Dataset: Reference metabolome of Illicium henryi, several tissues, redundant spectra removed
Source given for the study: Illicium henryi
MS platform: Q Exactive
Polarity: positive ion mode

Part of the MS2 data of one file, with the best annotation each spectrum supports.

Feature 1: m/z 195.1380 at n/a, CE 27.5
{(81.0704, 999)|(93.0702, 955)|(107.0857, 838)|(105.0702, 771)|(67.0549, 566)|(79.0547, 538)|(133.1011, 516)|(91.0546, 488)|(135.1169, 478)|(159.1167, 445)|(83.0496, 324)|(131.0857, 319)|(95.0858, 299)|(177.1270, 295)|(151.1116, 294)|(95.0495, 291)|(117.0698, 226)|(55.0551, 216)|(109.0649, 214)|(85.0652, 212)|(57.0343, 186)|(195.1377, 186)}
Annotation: The ion is C12H19O2+. Estimated probability 1.00.
Annotated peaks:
  195.1377 C12H19O2+ (precursor)
  177.1270 C12H17O+ (H2O lost)
  159.1167 C12H15+ (2 H2O lost)
  151.1116 C10H15O+ (C2H4O lost)
  135.1169 C10H15+ (C2H4O2 lost)
  133.1011 C10H13+ (C2H6O2 lost)
  131.0857 C10H11+ (C2H8O2 lost)
  117.0698 C9H9+ (C3H10O2 lost)
  109.0649 C7H9O+ (C5H10O lost)
  107.0857 C8H11+ (C4H8O2 lost)
  105.0702 C8H9+ (C4H10O2 lost)
  95.0858 C7H11+
  95.0495 C6H7O+
  93.0702 C7H9+
  91.0546 C7H7+
  85.0652 C5H9O+
  83.0496 C5H7O+
  81.0704 C6H9+
  79.0547 C6H7+
  67.0549 C5H7+
  57.0343 C3H5O+
  55.0551 C4H7+

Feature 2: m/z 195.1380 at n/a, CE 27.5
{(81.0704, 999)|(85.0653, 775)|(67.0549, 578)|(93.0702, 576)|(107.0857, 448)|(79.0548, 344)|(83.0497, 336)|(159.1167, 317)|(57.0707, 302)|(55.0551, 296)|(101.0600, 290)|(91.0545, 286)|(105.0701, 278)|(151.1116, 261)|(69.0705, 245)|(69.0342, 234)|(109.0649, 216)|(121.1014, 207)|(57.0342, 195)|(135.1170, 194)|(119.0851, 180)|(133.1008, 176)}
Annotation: The ion is C12H19O2+. Estimated probability 1.00.
Annotated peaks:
  159.1167 C12H15+ (2 H2O lost)
  151.1116 C10H15O+ (C2H4O lost)
  135.1170 C10H15+ (C2H4O2 lost)
  133.1008 C10H13+ (C2H6O2 lost)
  121.1014 C9H13+ (C3H6O2 lost)
  119.0851 C9H11+ (C3H8O2 lost)
  109.0649 C7H9O+ (C5H10O lost)
  107.0857 C8H11+ (C4H8O2 lost)
  105.0701 C8H9+ (C4H10O2 lost)
  101.0600 C5H9O2+ (C7H10 lost)
  93.0702 C7H9+
  91.0545 C7H7+
  85.0653 C5H9O+
  83.0497 C5H7O+
  81.0704 C6H9+
  79.0548 C6H7+
  69.0705 C5H9+
  69.0342 C4H5O+
  67.0549 C5H7+
  57.0707 C4H9+
  57.0342 C3H5O+
  55.0551 C4H7+

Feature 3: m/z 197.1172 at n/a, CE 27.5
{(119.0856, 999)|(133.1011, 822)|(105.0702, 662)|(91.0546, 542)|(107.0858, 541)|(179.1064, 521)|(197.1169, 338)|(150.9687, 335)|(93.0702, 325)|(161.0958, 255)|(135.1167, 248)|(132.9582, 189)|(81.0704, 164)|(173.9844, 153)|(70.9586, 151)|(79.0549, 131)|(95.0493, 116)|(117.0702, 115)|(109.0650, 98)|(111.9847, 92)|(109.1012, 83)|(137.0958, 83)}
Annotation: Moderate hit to Loliolide, CC1(C)CC(O)CC2(C)OC(=O)C=C12; C11H16O3 as [M+H]+. The formula is firmer than the structure.
Annotated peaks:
  197.1169 C11H17O3+ (precursor)
  179.1064 C11H15O2+ (H2O lost)
  161.0958 C11H13O+ (2 H2O lost)
  137.0958 C9H13O+ (C2H4O2 lost)
  135.1167 C10H15+ (CH2O3 lost)
  133.1011 C10H13+ (CH2O2 + H2O lost)
  119.0856 C9H11+ (C2H6O3 lost)
  117.0702 C9H9+ (C2H8O3 lost)
  109.1012 C8H13+ (C3H4O3 lost)
  109.0650 C7H9O+ (C4H8O2 lost)
  107.0858 C8H11+ (C3H6O3 lost)
  105.0702 C8H9+ (C3H8O3 lost)
  95.0493 C6H7O+
  93.0702 C7H9+
  91.0546 C7H7+
  81.0704 C6H9+
  79.0549 C6H7+

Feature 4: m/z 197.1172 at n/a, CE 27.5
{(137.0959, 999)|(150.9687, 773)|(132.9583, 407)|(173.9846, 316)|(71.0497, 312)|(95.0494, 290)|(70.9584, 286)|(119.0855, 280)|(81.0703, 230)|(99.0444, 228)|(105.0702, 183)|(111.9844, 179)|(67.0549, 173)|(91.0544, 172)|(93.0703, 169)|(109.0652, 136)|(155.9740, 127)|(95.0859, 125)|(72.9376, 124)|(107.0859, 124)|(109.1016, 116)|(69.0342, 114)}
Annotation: C11H17O3+; most likely C11H16O3 as [M+H]+. No structure assigned. Estimated probability 0.90.
Ranked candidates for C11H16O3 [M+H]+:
  0.14 Loliolide, CC1(C)CC(O)CC2(C)OC(=O)C=C12
  0.03 9-ethyl-8-hydroxy-4-oxatricyclo[5.2.1.02,6]decan-3-one, CCC1C(O)C2CC1C1C(=O)OCC21
  0.83 other
Annotated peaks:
  137.0959 C9H13O+ (C2H4O2 lost)
  119.0855 C9H11+ (C2H6O3 lost)
  109.1016 C8H13+ (C3H4O3 lost)
  109.0652 C7H9O+ (C4H8O2 lost)
  107.0859 C8H11+ (C3H6O3 lost)
  105.0702 C8H9+ (C3H8O3 lost)
  99.0444 C5H7O2+ (C6H10O lost)
  95.0859 C7H11+
  95.0494 C6H7O+
  93.0703 C7H9+
  91.0544 C7H7+
  81.0703 C6H9+
  71.0497 C4H7O+
  69.0342 C4H5O+
  67.0549 C5H7+

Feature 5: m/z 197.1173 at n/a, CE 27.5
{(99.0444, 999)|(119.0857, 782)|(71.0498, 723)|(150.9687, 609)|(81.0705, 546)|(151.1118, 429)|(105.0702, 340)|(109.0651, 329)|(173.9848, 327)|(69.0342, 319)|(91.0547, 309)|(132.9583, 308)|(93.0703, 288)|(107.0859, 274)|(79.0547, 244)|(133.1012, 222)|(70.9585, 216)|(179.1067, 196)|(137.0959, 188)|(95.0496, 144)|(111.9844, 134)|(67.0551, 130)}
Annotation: The ion is C11H17O3+. Estimated probability 0.99.
Annotated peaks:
  179.1067 C11H15O2+ (H2O lost)
  151.1118 C10H15O+ (CH2O2 lost)
  137.0959 C9H13O+ (C2H4O2 lost)
  133.1012 C10H13+ (CH2O2 + H2O lost)
  119.0857 C9H11+ (C2H6O3 lost)
  109.0651 C7H9O+ (C4H8O2 lost)
  107.0859 C8H11+ (C3H6O3 lost)
  105.0702 C8H9+ (C3H8O3 lost)
  99.0444 C5H7O2+ (C6H10O lost)
  95.0496 C6H7O+
  93.0703 C7H9+
  91.0547 C7H7+
  81.0705 C6H9+
  79.0547 C6H7+
  71.0498 C4H7O+
  69.0342 C4H5O+
  67.0551 C5H7+

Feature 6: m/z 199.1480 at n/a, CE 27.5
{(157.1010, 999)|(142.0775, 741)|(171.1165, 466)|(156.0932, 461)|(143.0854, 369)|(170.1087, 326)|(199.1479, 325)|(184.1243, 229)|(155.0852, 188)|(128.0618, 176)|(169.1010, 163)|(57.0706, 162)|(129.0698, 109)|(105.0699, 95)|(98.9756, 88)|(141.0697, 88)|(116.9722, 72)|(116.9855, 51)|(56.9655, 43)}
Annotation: The ion is C15H19+. Estimated probability 1.00.
Annotated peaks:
  199.1479 C15H19+ (precursor)
  184.1243 C14H16+•
  171.1165 C13H15+ (C2H4 lost)
  170.1087 C13H14+•
  169.1010 C13H13+ (C2H6 lost)
  157.1010 C12H13+ (C3H6 lost)
  156.0932 C12H12+•
  155.0852 C12H11+ (C3H8 lost)
  143.0854 C11H11+ (C4H8 lost)
  142.0775 C11H10+•
  141.0697 C11H9+ (C4H10 lost)
  129.0698 C10H9+ (C5H10 lost)
  128.0618 C10H8+•
  105.0699 C8H9+ (C7H10 lost)
  57.0706 C4H9+

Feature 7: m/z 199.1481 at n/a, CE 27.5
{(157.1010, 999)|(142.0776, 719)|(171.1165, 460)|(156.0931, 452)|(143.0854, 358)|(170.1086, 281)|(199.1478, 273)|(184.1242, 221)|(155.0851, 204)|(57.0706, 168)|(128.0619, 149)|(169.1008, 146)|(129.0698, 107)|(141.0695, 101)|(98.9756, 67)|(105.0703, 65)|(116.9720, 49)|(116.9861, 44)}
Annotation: The ion is C15H19+. Estimated probability 1.00.
Annotated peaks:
  199.1478 C15H19+ (precursor)
  184.1242 C14H16+•
  171.1165 C13H15+ (C2H4 lost)
  170.1086 C13H14+•
  169.1008 C13H13+ (C2H6 lost)
  157.1010 C12H13+ (C3H6 lost)
  156.0931 C12H12+•
  155.0851 C12H11+ (C3H8 lost)
  143.0854 C11H11+ (C4H8 lost)
  142.0776 C11H10+•
  141.0695 C11H9+ (C4H10 lost)
  129.0698 C10H9+ (C5H10 lost)
  128.0619 C10H8+•
  105.0703 C8H9+ (C7H10 lost)
  57.0706 C4H9+

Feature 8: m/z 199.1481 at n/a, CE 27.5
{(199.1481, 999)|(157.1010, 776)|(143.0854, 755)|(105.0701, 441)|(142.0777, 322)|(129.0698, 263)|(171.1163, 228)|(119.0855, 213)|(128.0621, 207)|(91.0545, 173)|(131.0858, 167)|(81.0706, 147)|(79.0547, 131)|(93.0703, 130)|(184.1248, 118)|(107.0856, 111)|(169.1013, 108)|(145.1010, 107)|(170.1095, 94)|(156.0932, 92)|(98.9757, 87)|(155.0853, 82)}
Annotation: The ion is C15H19+. Estimated probability 1.00.
Annotated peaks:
  199.1481 C15H19+ (precursor)
  184.1248 C14H16+•
  171.1163 C13H15+ (C2H4 lost)
  170.1095 C13H14+•
  169.1013 C13H13+ (C2H6 lost)
  157.1010 C12H13+ (C3H6 lost)
  156.0932 C12H12+•
  155.0853 C12H11+ (C3H8 lost)
  145.1010 C11H13+ (C4H6 lost)
  143.0854 C11H11+ (C4H8 lost)
  142.0777 C11H10+•
  131.0858 C10H11+ (C5H8 lost)
  129.0698 C10H9+ (C5H10 lost)
  128.0621 C10H8+•
  119.0855 C9H11+ (C6H8 lost)
  107.0856 C8H11+ (C7H8 lost)
  105.0701 C8H9+ (C7H10 lost)
  93.0703 C7H9+
  91.0545 C7H7+
  81.0706 C6H9+
  79.0547 C6H7+

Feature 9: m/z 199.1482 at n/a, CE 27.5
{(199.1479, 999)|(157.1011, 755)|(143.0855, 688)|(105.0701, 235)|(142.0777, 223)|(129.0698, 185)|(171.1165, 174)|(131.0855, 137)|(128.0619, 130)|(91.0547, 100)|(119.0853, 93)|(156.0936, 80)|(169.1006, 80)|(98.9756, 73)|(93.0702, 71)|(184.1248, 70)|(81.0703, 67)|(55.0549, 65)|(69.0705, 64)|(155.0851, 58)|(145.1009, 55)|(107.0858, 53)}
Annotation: The ion is C15H19+. Estimated probability 1.00.
Annotated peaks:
  199.1479 C15H19+ (precursor)
  171.1165 C13H15+ (C2H4 lost)
  169.1006 C13H13+ (C2H6 lost)
  157.1011 C12H13+ (C3H6 lost)
  156.0936 C12H12+•
  155.0851 C12H11+ (C3H8 lost)
  145.1009 C11H13+ (C4H6 lost)
  143.0855 C11H11+ (C4H8 lost)
  142.0777 C11H10+•
  131.0855 C10H11+ (C5H8 lost)
  129.0698 C10H9+ (C5H10 lost)
  128.0619 C10H8+•
  119.0853 C9H11+ (C6H8 lost)
  107.0858 C8H11+ (C7H8 lost)
  105.0701 C8H9+ (C7H10 lost)
  93.0702 C7H9+
  91.0547 C7H7+
  81.0703 C6H9+
  69.0705 C5H9+
  55.0549 C4H7+

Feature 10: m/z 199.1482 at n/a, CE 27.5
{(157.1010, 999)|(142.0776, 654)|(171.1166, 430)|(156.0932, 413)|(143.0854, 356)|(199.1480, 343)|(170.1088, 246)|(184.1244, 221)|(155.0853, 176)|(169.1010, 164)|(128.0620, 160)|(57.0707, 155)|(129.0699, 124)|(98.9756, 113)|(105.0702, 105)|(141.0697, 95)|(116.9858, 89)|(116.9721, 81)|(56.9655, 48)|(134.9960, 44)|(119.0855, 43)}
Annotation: The ion is C15H19+. Estimated probability 1.00.
Annotated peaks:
  199.1480 C15H19+ (precursor)
  184.1244 C14H16+•
  171.1166 C13H15+ (C2H4 lost)
  170.1088 C13H14+•
  169.1010 C13H13+ (C2H6 lost)
  157.1010 C12H13+ (C3H6 lost)
  156.0932 C12H12+•
  155.0853 C12H11+ (C3H8 lost)
  143.0854 C11H11+ (C4H8 lost)
  142.0776 C11H10+•
  141.0697 C11H9+ (C4H10 lost)
  129.0699 C10H9+ (C5H10 lost)
  128.0620 C10H8+•
  119.0855 C9H11+ (C6H8 lost)
  105.0702 C8H9+ (C7H10 lost)
  57.0707 C4H9+

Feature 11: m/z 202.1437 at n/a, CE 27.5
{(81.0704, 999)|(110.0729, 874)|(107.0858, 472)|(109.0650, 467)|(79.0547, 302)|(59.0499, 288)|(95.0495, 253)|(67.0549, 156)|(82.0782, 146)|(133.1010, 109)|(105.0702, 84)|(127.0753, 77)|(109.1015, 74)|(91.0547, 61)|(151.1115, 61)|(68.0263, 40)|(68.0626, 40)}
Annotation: The ion is C10H20NO3+. Estimated probability 1.00.
Annotated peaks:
  127.0753 C7H11O2+ (C3H9NO lost)
  109.1015 C8H13+ (C2H7NO3 lost)
  109.0650 C7H9O+ (C3H11NO2 lost)
  107.0858 C8H11+ (C2H9NO3 lost)
  105.0702 C8H9+ (C2H11NO3 lost)
  95.0495 C6H7O+
  91.0547 C7H7+
  81.0704 C6H9+
  79.0547 C6H7+
  67.0549 C5H7+
  59.0499 C3H7O+

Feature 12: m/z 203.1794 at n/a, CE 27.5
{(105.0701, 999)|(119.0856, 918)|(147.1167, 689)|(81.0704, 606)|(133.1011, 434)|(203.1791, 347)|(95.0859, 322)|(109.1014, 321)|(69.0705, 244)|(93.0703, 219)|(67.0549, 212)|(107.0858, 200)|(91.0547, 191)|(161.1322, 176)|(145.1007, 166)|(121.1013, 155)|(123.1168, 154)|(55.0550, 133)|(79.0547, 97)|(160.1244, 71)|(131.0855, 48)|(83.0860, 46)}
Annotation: The ion is C15H23+. Estimated probability 1.00.
Annotated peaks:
  203.1791 C15H23+ (precursor)
  161.1322 C12H17+ (C3H6 lost)
  147.1167 C11H15+ (C4H8 lost)
  145.1007 C11H13+ (C4H10 lost)
  133.1011 C10H13+ (C5H10 lost)
  131.0855 C10H11+ (C5H12 lost)
  123.1168 C9H15+ (C6H8 lost)
  121.1013 C9H13+ (C6H10 lost)
  119.0856 C9H11+ (C6H12 lost)
  109.1014 C8H13+ (C7H10 lost)
  107.0858 C8H11+ (C7H12 lost)
  105.0701 C8H9+ (C7H14 lost)
  95.0859 C7H11+
  93.0703 C7H9+
  91.0547 C7H7+
  83.0860 C6H11+
  81.0704 C6H9+
  79.0547 C6H7+
  69.0705 C5H9+
  67.0549 C5H7+
  55.0550 C4H7+
